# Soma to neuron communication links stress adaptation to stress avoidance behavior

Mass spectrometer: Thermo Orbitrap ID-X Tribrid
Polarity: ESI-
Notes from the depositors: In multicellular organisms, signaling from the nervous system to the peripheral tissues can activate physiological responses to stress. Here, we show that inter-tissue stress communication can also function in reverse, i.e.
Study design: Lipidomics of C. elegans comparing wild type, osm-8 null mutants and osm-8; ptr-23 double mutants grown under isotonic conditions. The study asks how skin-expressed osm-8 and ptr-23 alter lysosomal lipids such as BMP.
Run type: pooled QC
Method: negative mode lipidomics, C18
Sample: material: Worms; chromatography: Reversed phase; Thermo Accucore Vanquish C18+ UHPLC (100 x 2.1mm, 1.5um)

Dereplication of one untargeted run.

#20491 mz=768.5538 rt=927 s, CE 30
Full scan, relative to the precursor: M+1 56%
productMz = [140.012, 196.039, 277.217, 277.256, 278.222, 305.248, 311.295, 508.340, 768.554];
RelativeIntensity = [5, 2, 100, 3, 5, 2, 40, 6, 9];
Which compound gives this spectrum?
PE 18:3_20:0, C43H80NO8P, [M-H]-; phosphatidylethanolamine by its class-specific fragments.
Assigned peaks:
  m/z 768.554 precursor
  m/z 508.340 C25H51NO7P-
  m/z 311.295 C20H39O2-
  m/z 277.217 C18H29O2-
  m/z 140.012 C2H7NO4P-

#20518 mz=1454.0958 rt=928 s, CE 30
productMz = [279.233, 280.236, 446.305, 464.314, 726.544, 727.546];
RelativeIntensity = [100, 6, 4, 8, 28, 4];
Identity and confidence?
Ion formula C82H155N2O14P2-; adduct and structure open. Class: Glycerophospholipids. Another ion of the same compound would help confirm this.
Assigned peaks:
  m/z 464.314 C23H47NO6P-
  m/z 446.305 C23H45NO5P-
  m/z 279.233 C18H31O2-

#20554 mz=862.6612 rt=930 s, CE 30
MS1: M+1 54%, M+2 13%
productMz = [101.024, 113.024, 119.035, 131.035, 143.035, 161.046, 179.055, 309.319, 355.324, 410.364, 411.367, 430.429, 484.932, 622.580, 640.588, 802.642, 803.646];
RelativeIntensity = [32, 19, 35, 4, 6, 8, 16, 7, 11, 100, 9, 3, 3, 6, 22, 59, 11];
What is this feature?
Ion C47H92NO12-, likely [M+CH3COO]- of C45H89NO10; structure open. Class: Fatty Acyls.
Assigned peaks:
  m/z 802.642 C45H88NO10- loss of C2H4O2
  m/z 640.588 C39H78NO5-
  m/z 410.364 C25H48NO3-
  m/z 355.324 C25H41N-•
  m/z 179.055 C6H11O6-
  m/z 161.046 C6H9O5-
  m/z 143.035 C6H7O4-
  m/z 131.035 C5H7O4-
  m/z 119.035 C4H7O4-
  m/z 113.024 C5H5O3-
  m/z 101.024 C4H5O3-

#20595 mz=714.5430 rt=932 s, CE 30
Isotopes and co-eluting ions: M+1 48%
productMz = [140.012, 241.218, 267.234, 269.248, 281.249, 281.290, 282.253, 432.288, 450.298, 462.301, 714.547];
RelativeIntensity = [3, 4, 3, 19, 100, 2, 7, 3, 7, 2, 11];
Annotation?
Ion C40H77NO7P-, likely [M-H]- of C40H78NO7P; structure open. Class: Glycerophospholipids.
Assigned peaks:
  m/z 714.547 precursor
  m/z 450.298 C22H45NO6P-
  m/z 281.249 C18H33O2-
  m/z 269.248 C17H33O2-

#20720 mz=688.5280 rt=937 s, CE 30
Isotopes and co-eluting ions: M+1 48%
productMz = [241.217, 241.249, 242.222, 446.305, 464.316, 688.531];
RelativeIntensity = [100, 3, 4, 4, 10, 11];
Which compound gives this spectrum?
Ion C38H75NO7P-, likely [M-H]- of C38H76NO7P; structure open. Class: Glycerophospholipids.
Assigned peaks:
  m/z 688.531 precursor
  m/z 446.305 C23H45NO5P-
  m/z 241.217 C15H29O2-

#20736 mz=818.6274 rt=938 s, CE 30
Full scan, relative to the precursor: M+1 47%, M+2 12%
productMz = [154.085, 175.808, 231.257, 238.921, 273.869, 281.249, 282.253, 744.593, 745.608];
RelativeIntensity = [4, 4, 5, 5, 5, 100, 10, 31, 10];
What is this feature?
Ion formula C45H89NO9P-; adduct and structure open. Class: Glycerophospholipids.
Assigned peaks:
  m/z 281.249 C18H33O2-

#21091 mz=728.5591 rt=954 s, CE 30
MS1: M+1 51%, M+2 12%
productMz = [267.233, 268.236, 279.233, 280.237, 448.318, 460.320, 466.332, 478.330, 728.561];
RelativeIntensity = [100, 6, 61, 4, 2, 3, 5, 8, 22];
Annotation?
Ion C41H79NO7P-, likely [M-H]- of C41H80NO7P; structure open. Class: Glycerophospholipids.
Assigned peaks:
  m/z 728.561 precursor
  m/z 478.330 C24H49NO6P-
  m/z 279.233 C18H31O2-
  m/z 267.233 C17H31O2-

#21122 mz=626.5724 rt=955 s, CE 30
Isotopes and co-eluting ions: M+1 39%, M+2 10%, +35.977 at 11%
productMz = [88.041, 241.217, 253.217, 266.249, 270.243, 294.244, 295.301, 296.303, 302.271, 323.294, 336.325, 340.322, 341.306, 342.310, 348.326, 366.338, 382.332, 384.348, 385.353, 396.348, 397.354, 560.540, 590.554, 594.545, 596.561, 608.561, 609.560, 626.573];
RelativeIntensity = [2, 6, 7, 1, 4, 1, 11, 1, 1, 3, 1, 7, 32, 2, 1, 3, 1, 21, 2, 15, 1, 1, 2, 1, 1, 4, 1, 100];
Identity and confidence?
Ion formula C38H76NO5-; adduct and structure open. Class: Sphingolipids.
Assigned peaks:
  m/z 626.573 precursor
  m/z 608.561 C38H74NO4- loss of H2O
  m/z 396.348 C24H46NO3-
  m/z 384.348 C23H46NO3-
  m/z 366.338 C23H44NO2-
  m/z 341.306 C21H41O3-
  m/z 340.322 C21H42NO2-
  m/z 295.301 C20H39O-
  m/z 270.243 C16H32NO2-
  m/z 266.249 C17H32NO-
  m/z 253.217 C16H29O2-
  m/z 241.217 C15H29O2-
  m/z 88.041 C3H6NO2-

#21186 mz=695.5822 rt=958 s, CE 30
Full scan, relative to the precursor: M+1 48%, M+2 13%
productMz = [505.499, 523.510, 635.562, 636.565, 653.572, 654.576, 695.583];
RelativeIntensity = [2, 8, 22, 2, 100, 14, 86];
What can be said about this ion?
Ion formula C42H79O7-; adduct and structure open.
Assigned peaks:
  m/z 695.583 precursor
  m/z 653.572 C40H77O6- loss of C2H2O
  m/z 635.562 C40H75O5- loss of C2H4O2
  m/z 523.510 C34H67O3-

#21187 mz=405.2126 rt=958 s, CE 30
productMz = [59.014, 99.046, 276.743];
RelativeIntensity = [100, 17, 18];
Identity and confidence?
Ion formula C19H33O9-; adduct and structure open.
Assigned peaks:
  m/z 99.046 C5H7O2-
  m/z 59.014 C2H3O2-

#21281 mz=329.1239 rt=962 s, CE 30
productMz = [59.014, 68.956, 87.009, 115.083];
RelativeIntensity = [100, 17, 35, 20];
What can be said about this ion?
Ion formula C15H21O8-; adduct and structure open.
Assigned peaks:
  m/z 87.009 C3H3O3-
  m/z 59.014 C2H3O2-

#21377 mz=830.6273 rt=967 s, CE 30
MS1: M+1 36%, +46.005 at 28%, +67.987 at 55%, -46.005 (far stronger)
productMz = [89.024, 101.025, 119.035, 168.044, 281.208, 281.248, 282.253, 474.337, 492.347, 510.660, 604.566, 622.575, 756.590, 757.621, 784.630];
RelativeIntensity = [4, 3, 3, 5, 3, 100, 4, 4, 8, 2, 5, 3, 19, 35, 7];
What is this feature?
Ion formula C46H89NO9P-; adduct and structure open. Class: Glycerophospholipids.
Assigned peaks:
  m/z 756.590 C43H83NO7P- loss of C3H6O2
  m/z 604.566 C39H74NO3-
  m/z 492.347 C25H51NO6P-
  m/z 281.248 C18H33O2-
  m/z 168.044 C4H11NO4P-

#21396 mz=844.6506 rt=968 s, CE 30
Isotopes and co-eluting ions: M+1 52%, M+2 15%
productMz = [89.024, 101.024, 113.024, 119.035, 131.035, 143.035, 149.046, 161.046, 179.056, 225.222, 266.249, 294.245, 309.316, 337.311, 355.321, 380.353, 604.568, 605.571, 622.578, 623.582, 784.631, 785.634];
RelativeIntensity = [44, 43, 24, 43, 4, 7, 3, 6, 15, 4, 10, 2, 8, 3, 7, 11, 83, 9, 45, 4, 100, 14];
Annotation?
Ion C47H90NO11-, likely [M+CH3COO]- of C45H87NO9; structure open.
Assigned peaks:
  m/z 784.631 C45H86NO9- loss of C2H4O2
  m/z 622.578 C39H76NO4-
  m/z 604.568 C39H74NO3-
  m/z 380.353 C24H46NO2-
  m/z 355.321 C22H43O3-
  m/z 309.316 C21H41O-
  m/z 266.249 C17H32NO-
  m/z 179.056 C6H11O6-
  m/z 161.046 C6H9O5-
  m/z 143.035 C6H7O4-
  m/z 119.035 C4H7O4-
  m/z 113.024 C5H5O3-
  m/z 101.024 C4H5O3-
  m/z 89.024 C3H5O3-

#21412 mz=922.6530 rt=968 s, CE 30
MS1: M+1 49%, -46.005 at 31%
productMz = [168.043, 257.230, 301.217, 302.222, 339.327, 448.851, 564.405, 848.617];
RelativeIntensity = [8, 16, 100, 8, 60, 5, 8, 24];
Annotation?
PC 20:5_22:0, C50H90NO8P, [M+CH3COO]-; phosphatidylcholine by its class-specific fragments.
Assigned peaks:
  m/z 848.617 C49H87NO8P- loss of C3H6O2
  m/z 339.327 C22H43O2-
  m/z 301.217 C20H29O2-
  m/z 168.043 C4H11NO4P-

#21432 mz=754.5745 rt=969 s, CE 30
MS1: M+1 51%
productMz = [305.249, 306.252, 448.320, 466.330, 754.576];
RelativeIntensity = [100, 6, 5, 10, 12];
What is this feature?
Ion C43H81NO7P-, likely [M-H]- of C43H82NO7P; structure open. Class: Glycerophospholipids.
Assigned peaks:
  m/z 754.576 precursor
  m/z 466.330 C23H49NO6P-
  m/z 448.320 C23H47NO5P-
  m/z 305.249 C20H33O2-

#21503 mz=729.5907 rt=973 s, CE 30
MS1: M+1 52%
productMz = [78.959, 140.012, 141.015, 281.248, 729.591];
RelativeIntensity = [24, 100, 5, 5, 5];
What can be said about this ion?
Ion formula C41H82N2O6P-; adduct and structure open. Class: Organic phosphoric acids and derivatives.
Assigned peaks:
  m/z 729.591 precursor
  m/z 281.248 C18H33O2-
  m/z 140.012 C2H7NO4P-
  m/z 78.959 O3P-

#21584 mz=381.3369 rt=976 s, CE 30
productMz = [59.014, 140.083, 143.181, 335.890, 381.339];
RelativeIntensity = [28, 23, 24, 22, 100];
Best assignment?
Ion formula C24H45O3-; adduct and structure open.
Assigned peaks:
  m/z 381.339 precursor
  m/z 143.181 C10H23-
  m/z 59.014 C2H3O2-

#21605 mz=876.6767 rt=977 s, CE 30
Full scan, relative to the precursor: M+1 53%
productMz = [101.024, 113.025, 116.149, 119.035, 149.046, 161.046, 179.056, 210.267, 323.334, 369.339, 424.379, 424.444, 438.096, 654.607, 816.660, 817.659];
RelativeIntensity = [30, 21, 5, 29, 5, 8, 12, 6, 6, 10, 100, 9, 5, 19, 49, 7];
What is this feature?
Ion C48H94NO12-, likely [M+CH3COO]- of C46H91NO10; structure open.
Assigned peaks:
  m/z 424.379 C26H50NO3-
  m/z 369.339 C26H43N-•
  m/z 179.056 C6H11O6-
  m/z 161.046 C6H9O5-
  m/z 149.046 C5H9O5-
  m/z 119.035 C4H7O4-
  m/z 113.025 C5H5O3-
  m/z 101.024 C4H5O3-

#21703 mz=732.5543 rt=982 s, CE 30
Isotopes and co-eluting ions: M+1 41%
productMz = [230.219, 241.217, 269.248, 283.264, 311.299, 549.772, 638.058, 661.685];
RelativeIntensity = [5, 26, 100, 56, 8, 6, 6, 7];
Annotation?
Ion C40H79NO8P-, likely [M-H]- of C40H80NO8P; structure open. Class: Glycerophospholipids.
Assigned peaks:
  m/z 283.264 C18H35O2-
  m/z 269.248 C17H33O2-
  m/z 241.217 C15H29O2-

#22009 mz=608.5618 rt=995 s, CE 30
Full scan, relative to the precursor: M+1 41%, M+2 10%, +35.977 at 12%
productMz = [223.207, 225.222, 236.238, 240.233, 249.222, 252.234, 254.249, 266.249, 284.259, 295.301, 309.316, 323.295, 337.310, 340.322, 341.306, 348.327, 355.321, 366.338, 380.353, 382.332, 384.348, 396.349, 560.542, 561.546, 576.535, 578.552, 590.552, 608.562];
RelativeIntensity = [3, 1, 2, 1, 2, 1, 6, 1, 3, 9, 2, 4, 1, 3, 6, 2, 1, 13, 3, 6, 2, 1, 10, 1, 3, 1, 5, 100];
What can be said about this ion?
Ion formula C38H74NO4-; adduct and structure open.
Assigned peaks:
  m/z 608.562 precursor
  m/z 590.552 C38H72NO3- loss of H2O
  m/z 578.552 C37H72NO3- loss of CH2O
  m/z 576.535 C37H70NO3- loss of CH4O
  m/z 560.542 C37H70NO2- loss of CH4O2
  m/z 396.349 C24H46NO3-
  m/z 384.348 C23H46NO3-
  m/z 382.332 C23H44NO3-
  m/z 380.353 C24H46NO2-
  m/z 366.338 C23H44NO2-
  m/z 355.321 C22H43O3-
  m/z 348.327 C23H42NO-
  m/z 341.306 C21H41O3-
  m/z 340.322 C21H42NO2-
  m/z 323.295 C21H39O2-
  m/z 309.316 C21H41O-
  m/z 295.301 C20H39O-
  m/z 284.259 C17H34NO2-
  m/z 266.249 C17H32NO-
  m/z 254.249 C16H32NO-
  m/z 252.234 C16H30NO-
  m/z 249.222 C17H29O-
  m/z 240.233 C15H30NO-
  m/z 236.238 C16H30N-
  m/z 225.222 C15H29O-
  m/z 223.207 C15H27O-

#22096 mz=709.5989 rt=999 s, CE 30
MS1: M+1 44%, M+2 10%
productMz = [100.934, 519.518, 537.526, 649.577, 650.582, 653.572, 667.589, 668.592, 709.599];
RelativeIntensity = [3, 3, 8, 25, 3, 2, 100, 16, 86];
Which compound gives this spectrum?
Ion formula C43H81O7-; adduct and structure open.
Assigned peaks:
  m/z 709.599 precursor
  m/z 667.589 C41H79O6- loss of C2H2O
  m/z 649.577 C41H77O5- loss of C2H4O2
  m/z 537.526 C35H69O3-

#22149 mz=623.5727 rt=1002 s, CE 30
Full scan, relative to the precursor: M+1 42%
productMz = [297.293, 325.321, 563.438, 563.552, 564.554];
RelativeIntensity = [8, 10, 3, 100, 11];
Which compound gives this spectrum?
Ion C38H75N2O4-, likely [M+CH3COO]- of C36H72N2O2; structure open.
Ranked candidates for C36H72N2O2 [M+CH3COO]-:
  N-[2-(hexadecanoylamino)ethyl]octadecanamide, CCCCCCCCCCCCCCCCCC(=O)NCCNC(=O)CCCCCCCCCCCCCCC: 12%
  not listed: 88%
Assigned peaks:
  m/z 563.552 C36H71N2O2- loss of C2H4O2
